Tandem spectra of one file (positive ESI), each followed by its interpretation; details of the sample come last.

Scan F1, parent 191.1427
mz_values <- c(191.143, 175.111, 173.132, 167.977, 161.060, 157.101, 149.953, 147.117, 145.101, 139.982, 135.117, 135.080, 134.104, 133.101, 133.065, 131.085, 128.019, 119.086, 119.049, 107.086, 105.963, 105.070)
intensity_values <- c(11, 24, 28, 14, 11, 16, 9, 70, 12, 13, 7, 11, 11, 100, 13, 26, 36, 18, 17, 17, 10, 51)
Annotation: Peaks explained: 175.111 C12H15O+, 173.132 C13H17+, 147.117 C11H15+, 133.101 C10H13+, 131.085 C10H11+, 105.070 C8H9+. Composition C13H19O+; not identified further. Confidence 1.00. Retention time: 2.6 min.

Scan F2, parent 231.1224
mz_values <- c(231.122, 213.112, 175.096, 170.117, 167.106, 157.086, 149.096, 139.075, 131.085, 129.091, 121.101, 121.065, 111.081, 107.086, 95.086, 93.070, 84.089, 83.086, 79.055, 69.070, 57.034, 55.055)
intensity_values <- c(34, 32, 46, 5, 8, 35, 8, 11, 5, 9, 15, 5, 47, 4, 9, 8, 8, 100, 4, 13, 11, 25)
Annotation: Main product ions: 175.096 C8H15O4+, 111.081 C7H11O+, 83.086 C6H11+. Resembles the [M+H]+ spectrum of Suberyl glycine (O=C(O)CCCCCCC(=O)NCC(=O)O, m/z 232.1179); the precursor differs by +CH -N. Ion C11H19O5+, neutral C11H18O5. The link is tentative. Retention time: 2.6 min.

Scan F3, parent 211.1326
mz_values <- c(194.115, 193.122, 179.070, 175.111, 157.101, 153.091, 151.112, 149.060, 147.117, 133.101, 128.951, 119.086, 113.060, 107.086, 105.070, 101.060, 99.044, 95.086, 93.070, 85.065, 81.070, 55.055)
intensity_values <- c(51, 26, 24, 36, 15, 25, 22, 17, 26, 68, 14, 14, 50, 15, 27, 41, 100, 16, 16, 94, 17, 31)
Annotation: Composition C12H19O3+; not identified further. Confidence 1.00. Retention time: 2.6 min.

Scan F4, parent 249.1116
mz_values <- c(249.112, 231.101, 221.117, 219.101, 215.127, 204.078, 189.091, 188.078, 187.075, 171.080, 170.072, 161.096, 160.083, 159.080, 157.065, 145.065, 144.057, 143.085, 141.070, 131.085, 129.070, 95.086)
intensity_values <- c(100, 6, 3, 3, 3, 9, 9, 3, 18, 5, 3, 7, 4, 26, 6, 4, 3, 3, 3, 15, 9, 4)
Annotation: Fragments: 187.075 C12H11O2+, 159.080 C11H11O+. Composition C14H17O4+; not identified further. Confidence 1.00. Retention time: 2.6 min.

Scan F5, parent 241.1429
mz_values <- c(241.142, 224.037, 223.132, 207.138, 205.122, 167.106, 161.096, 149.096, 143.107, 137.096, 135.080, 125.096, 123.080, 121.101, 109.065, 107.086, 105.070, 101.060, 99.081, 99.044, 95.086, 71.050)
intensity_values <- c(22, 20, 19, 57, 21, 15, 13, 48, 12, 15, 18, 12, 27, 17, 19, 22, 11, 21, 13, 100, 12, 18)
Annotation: C13H21O4+; most likely C13H20O4 as [M+H]+. No structure assigned. Confidence 0.81. Retention time: 2.5 min.

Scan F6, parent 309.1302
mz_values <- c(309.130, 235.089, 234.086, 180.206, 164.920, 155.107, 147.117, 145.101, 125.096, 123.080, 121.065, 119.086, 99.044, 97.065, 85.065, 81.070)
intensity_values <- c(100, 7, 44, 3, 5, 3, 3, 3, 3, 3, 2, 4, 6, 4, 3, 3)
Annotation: C14H22NaO6+; most likely C14H22O6 as [M+Na]+. No structure assigned. Confidence 0.94. Retention time: 2.6 min.
Chance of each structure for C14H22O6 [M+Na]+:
  COc1cc(CCCO)cc(OC)c1OC(CO)CO (0.50)
  other (0.50)

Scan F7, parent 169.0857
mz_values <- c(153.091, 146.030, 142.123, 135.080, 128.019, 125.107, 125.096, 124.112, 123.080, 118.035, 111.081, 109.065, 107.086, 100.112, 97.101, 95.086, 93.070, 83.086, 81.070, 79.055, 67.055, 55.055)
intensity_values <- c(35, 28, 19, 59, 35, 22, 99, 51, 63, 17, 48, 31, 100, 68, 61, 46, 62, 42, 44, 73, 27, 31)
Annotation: Assigned ions: 125.096 C8H13O+, 107.086 C8H11+. Composition C9H13O3+; not identified further. Confidence 1.00. Retention time: 2.4 min.

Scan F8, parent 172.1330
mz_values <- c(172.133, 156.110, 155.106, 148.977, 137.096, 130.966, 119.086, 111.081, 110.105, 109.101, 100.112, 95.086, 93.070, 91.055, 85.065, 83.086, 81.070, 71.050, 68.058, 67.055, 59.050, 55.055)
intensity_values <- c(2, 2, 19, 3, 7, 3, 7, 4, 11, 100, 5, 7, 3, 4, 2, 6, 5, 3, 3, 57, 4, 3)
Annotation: C9H18NO2+; most likely C9H14O2 as [M+NH4]+. No structure assigned. Confidence 0.95. Retention time: 2.6 min.

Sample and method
Organism or sample type: Homo sapiens
Mass spectrometer: Q Exactive
Study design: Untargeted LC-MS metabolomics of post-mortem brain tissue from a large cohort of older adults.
Material: brain tissue
Study: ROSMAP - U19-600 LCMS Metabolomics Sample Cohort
